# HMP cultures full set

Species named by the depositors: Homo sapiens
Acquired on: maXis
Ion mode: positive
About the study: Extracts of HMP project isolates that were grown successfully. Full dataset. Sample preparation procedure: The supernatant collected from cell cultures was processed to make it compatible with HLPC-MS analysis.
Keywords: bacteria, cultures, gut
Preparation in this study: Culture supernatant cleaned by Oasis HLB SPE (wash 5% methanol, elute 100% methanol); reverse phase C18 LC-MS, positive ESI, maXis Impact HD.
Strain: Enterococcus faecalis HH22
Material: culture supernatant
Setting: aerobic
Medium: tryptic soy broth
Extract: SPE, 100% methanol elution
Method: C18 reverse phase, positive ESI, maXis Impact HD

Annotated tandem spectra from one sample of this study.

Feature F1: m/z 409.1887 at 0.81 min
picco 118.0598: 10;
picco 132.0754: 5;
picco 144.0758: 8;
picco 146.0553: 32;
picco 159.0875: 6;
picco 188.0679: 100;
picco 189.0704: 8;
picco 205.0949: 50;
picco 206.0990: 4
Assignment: The ion is C22H25N4O4+. Class: Indoles and derivatives.
Annotated peaks: 188.0679 C9H8N4O+•; 159.0875 C5H11N4O2+; 146.0553 C4H8N3O3+; 144.0758 C5H10N3O2+; 132.0754 C4H10N3O2+; 118.0598 C3H8N3O2+
Candidates for C11H12N2O2 [2M+H]+, with the chance of each: Tryptophan, NC(Cc1c[nH]c2ccccc12)C(=O)O (0.30); other (0.70)

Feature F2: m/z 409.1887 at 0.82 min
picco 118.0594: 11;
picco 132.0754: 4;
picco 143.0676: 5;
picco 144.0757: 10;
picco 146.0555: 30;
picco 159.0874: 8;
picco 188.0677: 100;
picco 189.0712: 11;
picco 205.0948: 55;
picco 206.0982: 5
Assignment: The ion is C22H25N4O4+. Class: Indoles and derivatives.
Annotated peaks: 188.0677 C9H8N4O+•; 159.0874 C5H11N4O2+; 146.0555 C4H8N3O3+; 144.0757 C5H10N3O2+; 132.0754 C4H10N3O2+

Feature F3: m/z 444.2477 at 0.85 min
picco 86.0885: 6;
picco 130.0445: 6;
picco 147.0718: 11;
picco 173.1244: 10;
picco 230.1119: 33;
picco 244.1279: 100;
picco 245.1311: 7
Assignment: C19H34N5O7+; most likely C19H33N5O7 as [M+H]+. No structure assigned.
Annotated peaks: 244.1279 C10H18N3O4+; 230.1119 C9H16N3O4+
Candidates for C19H33N5O7 [M+H]+, with the chance of each: CCC(C)C(NC(=O)C(N)CO)C(=O)N1CCCC1C(=O)NC(CCC(N)=O)C(=O)O (in silico) (0.09); CC(C)CC(NC(=O)C(N)CO)C(=O)N1CCCC1C(=O)NC(CCC(N)=O)C(=O)O (in silico) (0.06); other (0.85)

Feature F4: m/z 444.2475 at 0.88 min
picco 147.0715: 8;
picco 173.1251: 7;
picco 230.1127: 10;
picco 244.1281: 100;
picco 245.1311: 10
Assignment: C19H34N5O7+; most likely C19H33N5O7 as [M+H]+. No structure assigned.
Annotated peaks: 244.1281 C10H18N3O4+; 230.1127 C9H16N3O4+
Candidates for C19H33N5O7 [M+H]+, with the chance of each: CCC(C)C(NC(=O)C(N)CO)C(=O)N1CCCC1C(=O)NC(CCC(N)=O)C(=O)O (in silico) (0.13); CC(C)CC(NC(=O)C(N)CO)C(=O)N1CCCC1C(=O)NC(CCC(N)=O)C(=O)O (in silico) (0.06); other (0.81)

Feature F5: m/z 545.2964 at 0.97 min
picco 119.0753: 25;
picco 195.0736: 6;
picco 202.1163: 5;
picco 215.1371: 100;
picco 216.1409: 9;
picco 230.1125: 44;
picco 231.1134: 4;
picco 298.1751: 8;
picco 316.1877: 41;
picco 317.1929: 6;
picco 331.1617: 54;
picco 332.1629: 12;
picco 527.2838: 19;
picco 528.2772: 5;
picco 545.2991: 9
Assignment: C23H41N6O9+; most likely C23H40N6O9 as [M+H]+. No structure assigned. Class: Carboxylic acids and derivatives.
Annotated peaks: 527.2838 C23H39N6O8+ (loss of H2O); 298.1751 C14H24N3O4+; 230.1125 C9H16N3O4+
Candidates for C23H40N6O9 [M+H]+, with the chance of each: CC(C)C(NC(=O)C1CCCN1C(=O)C(NC(=O)C(CCC(N)=O)NC(=O)C(N)C(C)O)C(C)O)C(=O)O (in silico) (0.19); other (0.81)

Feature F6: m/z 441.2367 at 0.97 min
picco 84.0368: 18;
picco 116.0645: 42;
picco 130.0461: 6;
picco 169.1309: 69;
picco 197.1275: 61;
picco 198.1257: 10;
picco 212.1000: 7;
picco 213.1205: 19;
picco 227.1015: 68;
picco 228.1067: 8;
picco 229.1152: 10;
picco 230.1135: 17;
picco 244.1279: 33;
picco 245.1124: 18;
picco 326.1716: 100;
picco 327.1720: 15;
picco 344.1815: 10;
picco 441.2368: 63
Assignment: C20H33N4O7+; most likely C20H32N4O7 as [M+H]+. No structure assigned.
Annotated peaks: 441.2368 C20H33N4O7+ precursor; 344.1815 C15H26N3O6+ (loss of C5H7NO); 245.1124 C10H17N2O5+; 244.1279 C10H18N3O4+; 230.1135 C9H16N3O4+; 229.1152 C5H17N4O6+; 227.1015 C10H15N2O4+; 198.1257 C14H16N+; 197.1275 C10H17N2O2+
Candidates for C20H32N4O7 [M+H]+, with the chance of each: CC(C)C(NC(=O)C1CCCN1)C(=O)NC(CCC(=O)O)C(=O)N1CCCC1C(=O)O (in silico) (0.14); other (0.86)

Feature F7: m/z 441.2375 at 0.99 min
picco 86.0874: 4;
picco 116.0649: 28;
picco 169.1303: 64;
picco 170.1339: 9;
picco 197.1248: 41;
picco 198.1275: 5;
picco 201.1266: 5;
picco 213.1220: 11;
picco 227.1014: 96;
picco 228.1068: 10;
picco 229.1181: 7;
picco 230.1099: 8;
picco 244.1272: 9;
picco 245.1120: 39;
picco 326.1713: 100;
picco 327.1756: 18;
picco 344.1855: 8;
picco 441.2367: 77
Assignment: C20H33N4O7+; most likely C20H32N4O7 as [M+H]+. No structure assigned.
Annotated peaks: 441.2367 C20H33N4O7+ precursor; 326.1713 C15H24N3O5+; 245.1120 C10H17N2O5+; 244.1272 C10H18N3O4+; 229.1181 C10H17N2O4+; 227.1014 C10H15N2O4+; 213.1220 C10H17N2O3+; 201.1266 C14H17O+; 197.1248 C5H17N4O4+
Candidates for C20H32N4O7 [M+H]+, with the chance of each: CC(C)C(NC(=O)C1CCCN1)C(=O)NC(CCC(=O)O)C(=O)N1CCCC1C(=O)O (in silico) (0.14); other (0.86)

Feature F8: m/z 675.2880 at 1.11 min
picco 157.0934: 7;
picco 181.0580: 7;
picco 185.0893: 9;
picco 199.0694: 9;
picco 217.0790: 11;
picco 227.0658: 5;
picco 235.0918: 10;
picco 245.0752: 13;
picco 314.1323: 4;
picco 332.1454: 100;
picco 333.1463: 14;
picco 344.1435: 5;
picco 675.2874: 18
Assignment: C27H43N6O14+; most likely C27H42N6O14 as [M+H]+. No structure assigned. Class: Polypeptides.
Annotated peaks: 675.2874 C27H43N6O14+ precursor; 332.1454 C13H22N3O7+; 245.0752 C9H13N2O6+; 217.0790 C6H11N5O4+•
Candidates for C27H42N6O14 [M+H]+, with the chance of each: CC(C)C(NC(=O)C(CC(=O)O)NC(=O)C(N)CCC(=O)O)C(=O)N1CCCC1C(=O)NC(CO)C(=O)NC(CCC(=O)O)C(=O)O (in silico) (0.11); CC(C)C(NC(=O)C(CCC(=O)O)NC(=O)C(N)CC(=O)O)C(=O)N1CCCC1C(=O)NC(CO)C(=O)NC(CCC(=O)O)C(=O)O (in silico) (0.04); other (0.85)

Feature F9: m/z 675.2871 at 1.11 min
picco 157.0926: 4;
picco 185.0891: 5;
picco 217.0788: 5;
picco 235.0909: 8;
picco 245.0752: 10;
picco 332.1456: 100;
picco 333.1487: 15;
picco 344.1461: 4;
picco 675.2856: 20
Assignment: The ion is C27H43N6O14+. Class: Polypeptides.
Annotated peaks: 675.2856 C27H43N6O14+ precursor; 245.0752 C9H13N2O6+; 235.0909 C8H15N2O6+

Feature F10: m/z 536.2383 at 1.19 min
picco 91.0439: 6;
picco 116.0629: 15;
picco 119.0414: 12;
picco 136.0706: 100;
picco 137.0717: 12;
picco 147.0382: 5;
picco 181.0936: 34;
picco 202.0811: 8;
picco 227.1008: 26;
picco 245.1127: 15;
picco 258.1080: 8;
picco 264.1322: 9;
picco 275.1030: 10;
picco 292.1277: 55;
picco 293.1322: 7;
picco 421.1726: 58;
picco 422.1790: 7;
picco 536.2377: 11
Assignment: C24H34N5O9+; most likely C24H33N5O9 as [M+H]+. No structure assigned.
Annotated peaks: 536.2377 C24H34N5O9+ precursor; 421.1726 C19H25N4O7+; 292.1277 C14H18N3O4+; 275.1030 C14H15N2O4+; 264.1322 C13H18N3O3+; 258.1080 C10H16N3O5+; 245.1127 C10H17N2O5+; 202.0811 C7H12N3O4+; 136.0706 C3H10N3O3+; 116.0629 C9H8+•
Candidates for C24H33N5O9 [M+H]+, with the chance of each: NC(=O)CCC(NC(=O)C(N)Cc1ccc(O)cc1)C(=O)NC(CCC(=O)O)C(=O)N1CCCC1C(=O)O (in silico) (0.23); other (0.77)

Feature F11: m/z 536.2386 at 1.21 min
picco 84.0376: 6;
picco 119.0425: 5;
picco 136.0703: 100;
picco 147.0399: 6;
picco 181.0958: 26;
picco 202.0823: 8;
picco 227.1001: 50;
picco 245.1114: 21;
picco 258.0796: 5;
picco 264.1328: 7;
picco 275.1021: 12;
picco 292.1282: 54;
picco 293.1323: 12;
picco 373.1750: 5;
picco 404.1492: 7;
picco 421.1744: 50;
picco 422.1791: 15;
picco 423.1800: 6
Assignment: C24H34N5O9+; most likely C24H33N5O9 as [M+H]+. No structure assigned.
Annotated peaks: 373.1750 C20H25N2O5+; 292.1282 C14H18N3O4+; 275.1021 C14H15N2O4+; 264.1328 C13H18N3O3+; 245.1114 C10H17N2O5+; 202.0823 C7H12N3O4+; 181.0958 C9H13N2O2+; 147.0399 C4H7N2O4+; 136.0703 C3H10N3O3+
Candidates for C24H33N5O9 [M+H]+, with the chance of each: NC(=O)CCC(NC(=O)C(N)Cc1ccc(O)cc1)C(=O)NC(CCC(=O)O)C(=O)N1CCCC1C(=O)O (in silico) (0.23); other (0.77)

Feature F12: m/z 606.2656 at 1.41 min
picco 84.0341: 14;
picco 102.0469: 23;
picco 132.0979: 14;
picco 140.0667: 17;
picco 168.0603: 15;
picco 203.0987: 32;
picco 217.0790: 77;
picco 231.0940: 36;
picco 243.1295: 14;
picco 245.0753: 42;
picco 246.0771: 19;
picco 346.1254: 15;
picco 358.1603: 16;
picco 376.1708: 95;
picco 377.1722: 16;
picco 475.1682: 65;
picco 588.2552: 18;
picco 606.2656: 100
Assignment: Best formula C28H34F3N7O5 as [M+H]+; not identified further.
Annotated peaks: 606.2656 C28H35F3N7O5+ precursor; 588.2552 C28H33F3N7O4+ (loss of H2O); 102.0469 C3H5FN3+

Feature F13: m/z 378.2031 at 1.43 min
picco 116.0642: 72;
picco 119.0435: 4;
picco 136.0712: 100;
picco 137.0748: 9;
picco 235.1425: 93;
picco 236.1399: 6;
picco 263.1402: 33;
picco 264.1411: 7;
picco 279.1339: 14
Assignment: C19H28N3O5+; most likely C19H27N3O5 as [M+H]+. No structure assigned. Class: Carboxylic acids and derivatives.
Annotated peaks: 279.1339 C14H19N2O4+ (loss of C5H9NO); 235.1425 C13H19N2O2+; 136.0712 C3H10N3O3+
Candidates for C19H27N3O5 [M+H]+, with the chance of each: Tyr-Val-Pro, CC(C)C(NC(=O)C(N)Cc1ccc(O)cc1)C(=O)N1CCCC1C(=O)O (0.15); Val-Tyr-Pro, CC(C)C(N)C(=O)NC(Cc1ccc(O)cc1)C(=O)N1CCCC1C(=O)O (0.07); other (0.78)

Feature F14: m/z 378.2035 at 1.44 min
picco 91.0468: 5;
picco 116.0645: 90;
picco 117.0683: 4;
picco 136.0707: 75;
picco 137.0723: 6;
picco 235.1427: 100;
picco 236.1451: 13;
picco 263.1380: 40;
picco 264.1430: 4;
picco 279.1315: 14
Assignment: C19H28N3O5+; most likely C19H27N3O5 as [M+H]+. No structure assigned. Class: Carboxylic acids and derivatives.
Annotated peaks: 279.1315 C14H19N2O4+ (loss of C5H9NO); 263.1380 C14H19N2O3+; 235.1427 C13H19N2O2+; 136.0707 C3H10N3O3+
Candidates for C19H27N3O5 [M+H]+, with the chance of each: Tyr-Val-Pro, CC(C)C(NC(=O)C(N)Cc1ccc(O)cc1)C(=O)N1CCCC1C(=O)O (0.15); Val-Tyr-Pro, CC(C)C(N)C(=O)NC(Cc1ccc(O)cc1)C(=O)N1CCCC1C(=O)O (0.07); other (0.78)

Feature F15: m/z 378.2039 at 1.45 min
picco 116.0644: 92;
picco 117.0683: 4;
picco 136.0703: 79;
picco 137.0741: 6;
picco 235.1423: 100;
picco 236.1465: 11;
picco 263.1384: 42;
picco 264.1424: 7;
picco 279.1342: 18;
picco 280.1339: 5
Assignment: C19H28N3O5+; most likely C19H27N3O5 as [M+H]+. No structure assigned. Class: Carboxylic acids and derivatives.
Annotated peaks: 280.1339 C18H18NO2+ (loss of CH10N2O3); 279.1342 C14H19N2O4+ (loss of C5H9NO); 263.1384 C14H19N2O3+; 235.1423 C13H19N2O2+; 136.0703 C3H10N3O3+
Candidates for C19H27N3O5 [M+H]+, with the chance of each: Tyr-Val-Pro, CC(C)C(NC(=O)C(N)Cc1ccc(O)cc1)C(=O)N1CCCC1C(=O)O (0.15); Val-Tyr-Pro, CC(C)C(N)C(=O)NC(Cc1ccc(O)cc1)C(=O)N1CCCC1C(=O)O (0.07); other (0.78)

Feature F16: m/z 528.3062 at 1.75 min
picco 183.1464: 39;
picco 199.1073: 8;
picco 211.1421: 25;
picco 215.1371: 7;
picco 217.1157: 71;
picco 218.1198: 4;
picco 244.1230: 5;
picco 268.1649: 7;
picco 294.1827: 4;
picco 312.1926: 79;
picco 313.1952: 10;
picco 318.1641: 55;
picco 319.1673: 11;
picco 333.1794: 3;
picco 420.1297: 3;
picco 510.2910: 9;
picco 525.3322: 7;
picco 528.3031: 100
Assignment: C24H42N5O8+; most likely C24H41N5O8 as [M+H]+. No structure assigned. Class: Polypeptides.
Annotated peaks: 528.3031 C24H42N5O8+ precursor; 510.2910 C24H40N5O7+ (loss of H2O); 333.1794 C18H25N2O4+; 318.1641 C13H24N3O6+; 268.1649 C13H22N3O3+; 244.1230 C5H18N5O6+; 199.1073 C9H15N2O3+
Candidates for C24H41N5O8 [M+H]+, with the chance of each: CC(C)CC(NC(=O)C1CCCN1)C(=O)NC(C(=O)N1CCCC1C(=O)NC(C(=O)O)C(C)O)C(C)O (in silico) (0.13); CCC(C)C(NC(=O)C1CCCN1)C(=O)NC(C(=O)N1CCCC1C(=O)NC(C(=O)O)C(C)O)C(C)O (in silico) (0.05); other (0.82)

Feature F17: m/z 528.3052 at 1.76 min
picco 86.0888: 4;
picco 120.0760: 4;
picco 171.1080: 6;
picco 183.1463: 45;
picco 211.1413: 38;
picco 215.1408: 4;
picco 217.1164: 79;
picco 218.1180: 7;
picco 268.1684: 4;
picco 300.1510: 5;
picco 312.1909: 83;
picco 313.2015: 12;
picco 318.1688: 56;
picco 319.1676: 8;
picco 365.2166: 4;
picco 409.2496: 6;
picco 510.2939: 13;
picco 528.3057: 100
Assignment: C24H42N5O8+; most likely C24H41N5O8 as [M+H]+. No structure assigned. Class: Polypeptides.
Annotated peaks: 528.3057 C24H42N5O8+ precursor; 510.2939 C24H40N5O7+ (loss of H2O); 318.1688 C18H24NO4+; 313.2015 C17H29O5+; 312.1909 C15H26N3O4+; 300.1510 C8H22N5O7+; 268.1684 C18H22NO+; 211.1413 C9H17N5O+•; 120.0760 C3H10N3O2+
Candidates for C24H41N5O8 [M+H]+, with the chance of each: CCC(C)C(NC(=O)C1CCCN1)C(=O)NC(C(=O)N1CCCC1C(=O)NC(C(=O)O)C(C)O)C(C)O (in silico) (0.08); CC(C)CC(NC(=O)C1CCCN1)C(=O)NC(C(=O)N1CCCC1C(=O)NC(C(=O)O)C(C)O)C(C)O (in silico) (0.05); other (0.87)

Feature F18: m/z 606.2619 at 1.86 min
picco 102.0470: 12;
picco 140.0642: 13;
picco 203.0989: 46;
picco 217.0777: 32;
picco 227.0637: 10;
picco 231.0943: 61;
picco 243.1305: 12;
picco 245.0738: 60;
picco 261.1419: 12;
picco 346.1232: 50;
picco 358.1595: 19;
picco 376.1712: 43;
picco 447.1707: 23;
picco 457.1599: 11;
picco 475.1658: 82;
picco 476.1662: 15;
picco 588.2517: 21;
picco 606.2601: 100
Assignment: C24H40N5O13+; most likely C24H39N5O13 as [M+H]+. No structure assigned.
Annotated peaks: 606.2601 C24H40N5O13+ precursor; 588.2517 C24H38N5O12+ (loss of H2O); 475.1658 C18H27N4O11+; 457.1599 C23H25N2O8+; 447.1707 C17H27N4O10+; 376.1712 C15H26N3O8+; 358.1595 C15H24N3O7+; 346.1232 C13H20N3O8+; 243.1305 C6H19N4O6+; 231.0943 C4H15N4O7+; 102.0470 C8H6+•

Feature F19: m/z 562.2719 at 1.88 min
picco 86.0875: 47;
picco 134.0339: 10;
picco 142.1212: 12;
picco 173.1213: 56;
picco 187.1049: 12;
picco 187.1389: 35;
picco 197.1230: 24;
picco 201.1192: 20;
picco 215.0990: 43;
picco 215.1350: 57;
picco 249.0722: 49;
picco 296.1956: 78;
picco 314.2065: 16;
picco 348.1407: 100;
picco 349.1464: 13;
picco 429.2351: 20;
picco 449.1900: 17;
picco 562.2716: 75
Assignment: C23H40N5O11+; most likely C23H39N5O11 as [M+H]+. No structure assigned. Class: Carboxylic acids and derivatives.
Annotated peaks: 562.2716 C23H40N5O11+ precursor; 348.1407 C13H22N3O8+; 314.2065 C15H28N3O4+; 296.1956 C15H26N3O3+; 249.0722 C8H13N2O7+; 215.0990 C4H15N4O6+; 197.1230 C5H17N4O4+; 134.0339 C6H4N3O+

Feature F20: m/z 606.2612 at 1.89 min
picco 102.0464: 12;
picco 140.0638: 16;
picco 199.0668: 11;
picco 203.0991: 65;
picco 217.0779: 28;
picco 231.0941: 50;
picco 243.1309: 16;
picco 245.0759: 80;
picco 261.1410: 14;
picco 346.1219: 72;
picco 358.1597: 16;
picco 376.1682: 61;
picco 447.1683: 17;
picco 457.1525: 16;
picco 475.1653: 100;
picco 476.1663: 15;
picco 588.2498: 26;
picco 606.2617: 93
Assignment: C24H40N5O13+; most likely C24H39N5O13 as [M+H]+. No structure assigned.
Annotated peaks: 606.2617 C24H40N5O13+ precursor; 588.2498 C24H38N5O12+ (loss of H2O); 475.1653 C18H27N4O11+; 358.1597 C15H24N3O7+; 245.0759 C9H13N2O6+; 243.1309 C6H19N4O6+; 231.0941 C4H15N4O7+; 102.0464 C8H6+•

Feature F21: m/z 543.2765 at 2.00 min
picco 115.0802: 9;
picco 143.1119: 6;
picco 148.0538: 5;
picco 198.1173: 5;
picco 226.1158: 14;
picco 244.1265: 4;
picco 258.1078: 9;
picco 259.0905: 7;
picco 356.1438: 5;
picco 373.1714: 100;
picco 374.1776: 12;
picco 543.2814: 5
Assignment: C23H39N6O9+; most likely C23H38N6O9 as [M+H]+. No structure assigned.
Annotated peaks: 543.2814 C23H39N6O9+ precursor; 373.1714 C15H25N4O7+; 356.1438 C15H22N3O7+; 258.1078 C10H16N3O5+
Candidates for C23H38N6O9 [M+H]+, with the chance of each: CCC(C)C(NC(=O)CN)C(=O)N1CCCC1C(=O)NC(CCC(N)=O)C(=O)NC(CCC(=O)O)C(=O)O (in silico) (0.12); CC(C)CC(NC(=O)CN)C(=O)N1CCCC1C(=O)NC(CCC(N)=O)C(=O)NC(CCC(=O)O)C(=O)O (in silico) (0.09); other (0.79)

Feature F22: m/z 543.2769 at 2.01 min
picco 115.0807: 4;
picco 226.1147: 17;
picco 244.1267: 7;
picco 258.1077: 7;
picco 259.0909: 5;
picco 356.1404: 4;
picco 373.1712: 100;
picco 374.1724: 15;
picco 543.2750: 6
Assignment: C23H39N6O9+; most likely C23H38N6O9 as [M+H]+. No structure assigned.
Annotated peaks: 543.2750 C23H39N6O9+ precursor; 373.1712 C15H25N4O7+; 356.1404 C10H22N5O9+; 259.0909 C10H15N2O6+; 258.1077 C10H16N3O5+; 226.1147 C5H16N5O5+
Candidates for C23H38N6O9 [M+H]+, with the chance of each: CCC(C)C(NC(=O)CN)C(=O)N1CCCC1C(=O)NC(CCC(N)=O)C(=O)NC(CCC(=O)O)C(=O)O (in silico) (0.12); CC(C)CC(NC(=O)CN)C(=O)N1CCCC1C(=O)NC(CCC(N)=O)C(=O)NC(CCC(=O)O)C(=O)O (in silico) (0.09); other (0.79)

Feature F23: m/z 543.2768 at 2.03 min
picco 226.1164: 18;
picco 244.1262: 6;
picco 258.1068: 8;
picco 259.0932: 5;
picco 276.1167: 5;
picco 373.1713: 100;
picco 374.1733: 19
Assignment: C23H39N6O9+; most likely C23H38N6O9 as [M+H]+. No structure assigned.
Annotated peaks: 373.1713 C15H25N4O7+; 258.1068 C10H16N3O5+; 244.1262 C5H18N5O6+
Candidates for C23H38N6O9 [M+H]+, with the chance of each: CCC(C)C(NC(=O)CN)C(=O)N1CCCC1C(=O)NC(CCC(N)=O)C(=O)NC(CCC(=O)O)C(=O)O (in silico) (0.12); CC(C)CC(NC(=O)CN)C(=O)N1CCCC1C(=O)NC(CCC(N)=O)C(=O)NC(CCC(=O)O)C(=O)O (in silico) (0.09); other (0.79)

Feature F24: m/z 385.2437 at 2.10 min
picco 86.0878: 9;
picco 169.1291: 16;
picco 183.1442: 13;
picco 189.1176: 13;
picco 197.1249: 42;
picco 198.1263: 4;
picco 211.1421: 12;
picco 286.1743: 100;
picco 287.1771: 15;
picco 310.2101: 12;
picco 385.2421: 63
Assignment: C18H33N4O5+; most likely C18H32N4O5 as [M+H]+. No structure assigned. Class: Polypeptides.
Annotated peaks: 385.2421 C18H33N4O5+ precursor; 310.2101 C16H28N3O3+ (loss of C2H5NO2); 286.1743 C13H24N3O4+ (loss of C5H9NO); 211.1421 C11H19N2O2+; 197.1249 C5H17N4O4+
Candidates for C18H32N4O5 [M+H]+, with the chance of each: CC(C)CC(NC(=O)C1CCCN1C(=O)C(N)C(C)C)C(=O)NCC(=O)O (in silico) (0.07); CCC(C)C(NC(=O)C1CCCN1C(=O)C(N)C(C)C)C(=O)NCC(=O)O (in silico) (0.04); other (0.89)

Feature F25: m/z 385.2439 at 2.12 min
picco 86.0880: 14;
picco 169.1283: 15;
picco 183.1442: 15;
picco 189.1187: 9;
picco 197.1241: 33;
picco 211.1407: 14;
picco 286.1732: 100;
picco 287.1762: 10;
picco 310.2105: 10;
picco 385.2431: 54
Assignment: C18H33N4O5+; most likely C18H32N4O5 as [M+H]+. No structure assigned. Class: Polypeptides.
Annotated peaks: 385.2431 C18H33N4O5+ precursor; 310.2105 C16H28N3O3+ (loss of C2H5NO2); 286.1732 C13H24N3O4+ (loss of C5H9NO); 211.1407 C6H19N4O4+; 197.1241 C5H17N4O4+
Candidates for C18H32N4O5 [M+H]+, with the chance of each: CC(C)CC(NC(=O)C1CCCN1C(=O)C(N)C(C)C)C(=O)NCC(=O)O (in silico) (0.07); CCC(C)C(NC(=O)C1CCCN1C(=O)C(N)C(C)C)C(=O)NCC(=O)O (in silico) (0.04); other (0.89)

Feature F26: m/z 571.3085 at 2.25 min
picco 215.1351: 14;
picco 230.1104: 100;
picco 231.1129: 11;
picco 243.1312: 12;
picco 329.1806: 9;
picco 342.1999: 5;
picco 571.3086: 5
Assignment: C25H43N6O9+; most likely C25H42N6O9 as [M+H]+. No structure assigned. Class: Polypeptides.
Annotated peaks: 571.3086 C25H43N6O9+ precursor; 243.1312 C9H17N5O3+•
Candidates for C25H42N6O9 [M+H]+, with the chance of each: CCC(C)C(NC(=O)C(N)CCC(=O)O)C(=O)NC(C(=O)N1CCCC1C(=O)NC(CC(N)=O)C(=O)O)C(C)C (0.49); other (0.51)

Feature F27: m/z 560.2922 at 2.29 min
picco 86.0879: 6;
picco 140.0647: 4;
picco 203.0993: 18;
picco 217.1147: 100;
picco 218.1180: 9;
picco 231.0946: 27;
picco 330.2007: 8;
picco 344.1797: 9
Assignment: C24H42N5O10+; most likely C24H41N5O10 as [M+H]+. No structure assigned. Class: Polypeptides.
Annotated peaks: 344.1797 C15H26N3O6+; 330.2007 C15H28N3O5+; 231.0946 C4H15N4O7+
Candidates for C24H41N5O10 [M+H]+, with the chance of each: CCC(C)C(NC(=O)C(CCC(=O)O)NC(=O)C(N)C(C)O)C(=O)N1CCCC1C(=O)NC(C(=O)O)C(C)O (in silico) (0.12); CC(C)CC(NC(=O)C(CCC(=O)O)NC(=O)C(N)C(C)O)C(=O)N1CCCC1C(=O)NC(C(=O)O)C(C)O (in silico) (0.07); other (0.81)

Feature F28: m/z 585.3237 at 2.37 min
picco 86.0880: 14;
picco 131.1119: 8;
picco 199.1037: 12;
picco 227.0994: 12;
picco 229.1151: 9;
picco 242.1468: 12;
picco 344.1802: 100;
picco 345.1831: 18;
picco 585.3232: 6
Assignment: C26H45N6O9+; most likely C26H44N6O9 as [M+H]+. No structure assigned.
Annotated peaks: 585.3232 C26H45N6O9+ precursor; 344.1802 C15H26N3O6+; 242.1468 C6H20N5O5+; 229.1151 C5H17N4O6+; 199.1037 C4H15N4O5+

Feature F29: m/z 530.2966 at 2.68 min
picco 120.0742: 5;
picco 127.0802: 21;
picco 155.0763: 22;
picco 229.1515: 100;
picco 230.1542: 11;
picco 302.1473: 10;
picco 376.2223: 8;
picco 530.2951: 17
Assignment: C27H40N5O6+; most likely C27H39N5O6 as [M+H]+. No structure assigned. Class: Polypeptides.
Annotated peaks: 530.2951 C27H40N5O6+ precursor; 376.2223 C20H30N3O4+
Candidates for C27H39N5O6 [M+H]+, with the chance of each: CCC(C)C(NC(=O)C1CCCN1C(=O)C(Cc1ccccc1)NC(=O)C1CCCN1C(=O)CN)C(=O)O (0.45); CC(C)CC(NC(=O)C1CCCN1C(=O)C(Cc1ccccc1)NC(=O)C1CCCN1C(=O)CN)C(=O)O (0.14); other (0.41)

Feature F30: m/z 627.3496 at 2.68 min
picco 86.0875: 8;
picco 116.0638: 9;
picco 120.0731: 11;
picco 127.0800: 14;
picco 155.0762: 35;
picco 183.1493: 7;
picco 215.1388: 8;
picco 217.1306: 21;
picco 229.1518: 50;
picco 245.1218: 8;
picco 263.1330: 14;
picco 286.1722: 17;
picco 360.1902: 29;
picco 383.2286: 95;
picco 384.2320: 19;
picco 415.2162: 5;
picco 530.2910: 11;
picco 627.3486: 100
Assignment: C32H47N6O7+; most likely C32H46N6O7 as [M+H]+. No structure assigned. Class: Polypeptides.
Annotated peaks: 627.3486 C32H47N6O7+ precursor; 530.2910 C31H38N4O4+•; 415.2162 C18H31N4O7+; 383.2286 C18H31N4O5+; 360.1902 C19H26N3O4+; 286.1722 C8H24N5O6+; 263.1330 C9H19N4O5+; 245.1218 C9H17N4O4+; 215.1388 C10H19N2O3+; 183.1493 C10H19N2O+
Candidates for C32H46N6O7 [M+H]+, with the chance of each: Isoleucine, L-prolyl-phenylalanyl-prolylglycyl-prolyl-, CCC(C)C(NC(=O)C1CCCN1C(=O)CNC(=O)C1CCCN1C(=O)C(Cc1ccccc1)NC(=O)C1CCCN1)C(=O)O (0.52); CC(C)CC(NC(=O)C1CCCN1C(=O)CNC(=O)C1CCCN1C(=O)C(Cc1ccccc1)NC(=O)C1CCCN1)C(=O)O (in silico) (0.05); other (0.43)

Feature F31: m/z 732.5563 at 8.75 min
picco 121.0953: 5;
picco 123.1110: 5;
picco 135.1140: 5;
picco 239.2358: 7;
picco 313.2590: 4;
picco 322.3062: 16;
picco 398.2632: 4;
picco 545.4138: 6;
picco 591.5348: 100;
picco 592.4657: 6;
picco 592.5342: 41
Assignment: Level 3: PE 35:1 | C40H78NO8P | [M+H]+. Sum composition; the individual chains are not resolved.
Annotated peaks: 592.4657 C32H67NO6P+; 591.5348 C38H71O4+; 398.2632 C18H41NO6P+; 239.2358 C16H31O+

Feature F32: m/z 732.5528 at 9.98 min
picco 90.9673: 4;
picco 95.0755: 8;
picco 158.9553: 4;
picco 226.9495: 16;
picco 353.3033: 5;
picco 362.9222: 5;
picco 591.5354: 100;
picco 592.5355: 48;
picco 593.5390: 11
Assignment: Level 3: PE 35:1 | C40H78NO8P | [M+H]+.
Annotated peaks: 591.5354 C38H71O4+; 353.3033 C22H41O3+
